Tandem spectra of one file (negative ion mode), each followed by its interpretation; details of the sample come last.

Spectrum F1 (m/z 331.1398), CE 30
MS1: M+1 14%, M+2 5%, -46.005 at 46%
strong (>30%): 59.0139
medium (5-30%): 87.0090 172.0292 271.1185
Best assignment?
The ion is C15H23O8-. Observed at 397 s.
Peaks: 59.0139: C2H3O2- | 87.0090: C3H3O3- | 271.1185: C13H19O6- (C2H4O2 lost)

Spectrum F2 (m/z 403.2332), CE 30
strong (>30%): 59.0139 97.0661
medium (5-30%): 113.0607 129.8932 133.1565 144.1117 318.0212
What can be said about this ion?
The ion is C20H35O8-. Observed at 393 s.
Peaks: 59.0139: C2H3O2- | 97.0661: C6H9O- | 113.0607: C6H9O2-

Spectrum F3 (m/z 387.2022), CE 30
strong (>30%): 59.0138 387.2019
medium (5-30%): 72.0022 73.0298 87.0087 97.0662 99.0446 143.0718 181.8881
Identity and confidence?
The ion is C19H31O8-. Observed at 396 s.
Peaks: 59.0138: C2H3O2- | 73.0298: C3H5O2- | 87.0087: C3H3O3- | 97.0662: C6H9O- | 99.0446: C5H7O2- | 143.0718: C7H11O3- | 387.2019: C19H31O8- (precursor)

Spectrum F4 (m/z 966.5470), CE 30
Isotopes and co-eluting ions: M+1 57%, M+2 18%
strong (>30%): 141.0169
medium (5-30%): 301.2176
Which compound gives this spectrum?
No confident match or formula. Observed at 393 s.

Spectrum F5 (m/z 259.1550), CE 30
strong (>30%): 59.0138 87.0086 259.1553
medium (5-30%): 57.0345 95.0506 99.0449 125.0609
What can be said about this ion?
The ion is C13H23O5-. Observed at 393 s.
Peaks: 57.0345: C3H5O- | 59.0138: C2H3O2- | 87.0086: C3H3O3- (C10H20O2 lost) | 95.0506: C6H7O- (C7H16O4 lost) | 99.0449: C5H7O2- (C8H16O3 lost) | 125.0609: C7H9O2- (C6H14O3 lost) | 259.1553: C13H23O5- (precursor)

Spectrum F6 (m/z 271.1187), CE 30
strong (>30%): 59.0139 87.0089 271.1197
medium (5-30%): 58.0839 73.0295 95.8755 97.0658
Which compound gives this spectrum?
The ion is C13H19O6-. Observed at 396 s.
Peaks: 59.0139: C2H3O2- | 73.0295: C3H5O2- (C10H14O4 lost) | 87.0089: C3H3O3- (C10H16O3 lost) | 97.0658: C6H9O- (C7H10O5 lost) | 271.1197: C13H19O6- (precursor)

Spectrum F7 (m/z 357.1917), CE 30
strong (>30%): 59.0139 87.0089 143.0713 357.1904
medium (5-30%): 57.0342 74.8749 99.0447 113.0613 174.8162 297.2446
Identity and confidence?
The ion is C18H29O7-. Observed at 394 s.
Peaks: 57.0342: C3H5O- | 59.0139: C2H3O2- | 87.0089: C3H3O3- | 99.0447: C5H7O2- | 113.0613: C6H9O2- | 143.0713: C7H11O3- | 357.1904: C18H29O7- (precursor)

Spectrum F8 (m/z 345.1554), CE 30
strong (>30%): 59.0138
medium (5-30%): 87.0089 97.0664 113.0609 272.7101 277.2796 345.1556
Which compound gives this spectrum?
The ion is C16H25O8-. Observed at 396 s.
Peaks: 59.0138: C2H3O2- | 87.0089: C3H3O3- | 97.0664: C6H9O- | 113.0609: C6H9O2- | 345.1556: C16H25O8- (precursor)

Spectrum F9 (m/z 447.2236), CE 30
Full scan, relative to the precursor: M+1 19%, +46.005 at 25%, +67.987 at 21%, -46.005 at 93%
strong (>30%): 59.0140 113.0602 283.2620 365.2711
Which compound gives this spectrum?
The ion is C21H35O10-. Observed at 396 s.
Peaks: 59.0140: C2H3O2- | 113.0602: C6H9O2-

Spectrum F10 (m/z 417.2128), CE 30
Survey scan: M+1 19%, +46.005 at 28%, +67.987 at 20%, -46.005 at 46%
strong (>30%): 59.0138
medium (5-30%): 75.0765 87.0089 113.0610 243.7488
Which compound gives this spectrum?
The ion is C20H33O9-. Observed at 396 s.
Peaks: 59.0138: C2H3O2- | 87.0089: C3H3O3- | 113.0610: C6H9O2-

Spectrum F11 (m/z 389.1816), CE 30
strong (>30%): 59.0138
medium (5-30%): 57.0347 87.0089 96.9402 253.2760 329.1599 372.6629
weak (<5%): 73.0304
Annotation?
The ion is C18H29O9-. Observed at 396 s.
Peaks: 57.0347: C3H5O- | 59.0138: C2H3O2- | 73.0304: C3H5O2- | 87.0089: C3H3O3- | 329.1599: C16H25O7- (C2H4O2 lost)

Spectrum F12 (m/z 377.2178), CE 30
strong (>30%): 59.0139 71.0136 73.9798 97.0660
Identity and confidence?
The ion is C18H33O8-. Observed at 395 s.
Peaks: 59.0139: C2H3O2- | 71.0136: C3H3O2- | 97.0660: C6H9O-

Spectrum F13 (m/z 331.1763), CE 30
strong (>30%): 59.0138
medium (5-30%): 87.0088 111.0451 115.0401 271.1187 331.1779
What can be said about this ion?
The ion is C16H27O7-. Observed at 393 s.
Peaks: 59.0138: C2H3O2- | 87.0088: C3H3O3- | 111.0451: C6H7O2- | 115.0401: C5H7O3- | 271.1187: C13H19O6- (C3H8O lost) | 331.1779: C16H27O7- (precursor)

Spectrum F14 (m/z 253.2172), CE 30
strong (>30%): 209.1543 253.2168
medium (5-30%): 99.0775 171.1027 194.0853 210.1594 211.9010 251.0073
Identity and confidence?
The ion is C16H29O2-. Possibly formed in the source. Observed at 397 s.
Peaks: 209.1543: C13H21O2- (C3H8 lost) | 253.2168: C16H29O2- (precursor)

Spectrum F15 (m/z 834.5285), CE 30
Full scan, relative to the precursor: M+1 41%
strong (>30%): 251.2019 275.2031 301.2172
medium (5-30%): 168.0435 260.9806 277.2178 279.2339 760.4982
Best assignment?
C46H77NO10P-; most likely C44H74NO8P as [M+CH3COO]-. No structure assigned. Observed at 394 s.
Peaks: 168.0435: C4H11NO4P- | 251.2019: C16H27O2- | 260.9806: C8H6O8P- | 277.2178: C18H29O2- | 279.2339: C18H31O2- | 301.2172: C20H29O2-

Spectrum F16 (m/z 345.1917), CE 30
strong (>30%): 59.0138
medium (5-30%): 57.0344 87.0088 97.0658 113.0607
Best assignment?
The ion is C17H29O7-. Observed at 395 s.
Peaks: 57.0344: C3H5O- | 59.0138: C2H3O2- | 87.0088: C3H3O3- | 97.0658: C6H9O- | 113.0607: C6H9O2-

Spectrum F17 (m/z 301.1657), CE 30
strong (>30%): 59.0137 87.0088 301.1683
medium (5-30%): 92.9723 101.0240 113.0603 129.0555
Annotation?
The ion is C15H25O6-. Observed at 396 s.
Peaks: 59.0137: C2H3O2- | 87.0088: C3H3O3- | 101.0240: C4H5O3- | 113.0603: C6H9O2- (C9H16O4 lost) | 129.0555: C6H9O3- (C9H16O3 lost) | 301.1683: C15H25O6- (precursor)

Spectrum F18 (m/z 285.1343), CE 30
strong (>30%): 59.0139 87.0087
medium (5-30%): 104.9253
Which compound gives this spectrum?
The ion is C14H21O6-. Observed at 396 s.
Peaks: 59.0139: C2H3O2- | 87.0087: C3H3O3- (C11H18O3 lost)

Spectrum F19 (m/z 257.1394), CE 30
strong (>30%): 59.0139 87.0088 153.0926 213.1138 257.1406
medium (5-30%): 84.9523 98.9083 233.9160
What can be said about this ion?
The ion is C13H21O5-. Observed at 396 s.
Peaks: 59.0139: C2H3O2- (C11H18O3 lost) | 87.0088: C3H3O3- (C10H18O2 lost) | 153.0926: C9H13O2- (C4H8O3 lost) | 213.1138: C11H17O4- (C2H4O lost) | 257.1406: C13H21O5- (precursor)

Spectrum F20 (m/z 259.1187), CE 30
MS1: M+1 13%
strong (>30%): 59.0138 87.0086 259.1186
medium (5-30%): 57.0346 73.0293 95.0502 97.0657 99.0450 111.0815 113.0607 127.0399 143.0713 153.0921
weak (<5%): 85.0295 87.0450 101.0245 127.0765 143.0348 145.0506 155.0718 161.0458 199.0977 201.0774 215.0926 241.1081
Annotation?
The ion is C12H19O6-. Observed at 396 s.
Peaks: 57.0346: C3H5O- | 59.0138: C2H3O2- | 73.0293: C3H5O2- (C9H14O4 lost) | 87.0086: C3H3O3- (C9H16O3 lost) | 87.0450: C4H7O2- (C8H12O4 lost) | 95.0502: C6H7O- (C6H12O5 lost) | 97.0657: C6H9O- (C6H10O5 lost) | 99.0450: C5H7O2- (C7H12O4 lost) | 101.0245: C4H5O3- (C8H14O3 lost) | 111.0815: C7H11O- (C5H8O5 lost) | 113.0607: C6H9O2- (C6H10O4 lost) | 127.0399: C6H7O3- (C6H12O3 lost) | 127.0765: C7H11O2- (C5H8O4 lost) | 143.0713: C7H11O3- (C5H8O3 lost) | 153.0921: C9H13O2- (C3H6O4 lost) | 155.0718: C8H11O3- (C4H8O3 lost) | 199.0977: C10H15O4- (C2H4O2 lost) | 201.0774: C9H13O5- (C3H6O lost) | 215.0926: C10H15O5- (C2H4O lost) | 259.1186: C12H19O6- (precursor)

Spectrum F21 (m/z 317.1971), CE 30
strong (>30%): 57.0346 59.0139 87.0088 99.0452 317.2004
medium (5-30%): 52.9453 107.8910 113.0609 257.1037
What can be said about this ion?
The ion is C16H29O6-. Observed at 396 s.
Peaks: 57.0346: C3H5O- | 59.0139: C2H3O2- | 87.0088: C3H3O3- | 99.0452: C5H7O2- | 113.0609: C6H9O2- | 317.2004: C16H29O6- (precursor)

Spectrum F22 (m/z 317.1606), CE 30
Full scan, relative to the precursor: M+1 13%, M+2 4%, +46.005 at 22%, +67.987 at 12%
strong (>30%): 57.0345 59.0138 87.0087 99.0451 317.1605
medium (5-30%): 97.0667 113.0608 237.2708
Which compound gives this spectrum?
The ion is C15H25O7-. Observed at 394 s.
Peaks: 57.0345: C3H5O- | 59.0138: C2H3O2- | 87.0087: C3H3O3- | 97.0667: C6H9O- | 99.0451: C5H7O2- | 113.0608: C6H9O2- | 317.1605: C15H25O7- (precursor)

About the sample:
Source: Caenorhabditis elegans
Acquired on: Thermo Orbitrap ID-X Tribrid
This injection: method: negative mode lipidomics, C18; time: day 1 adult; genotype: osm-8(dr170) mutant; material: whole worms (day 1 adults); medium: NGM plates with OP50, 51 mM NaCl; sample source: C.Elegans tissue
Data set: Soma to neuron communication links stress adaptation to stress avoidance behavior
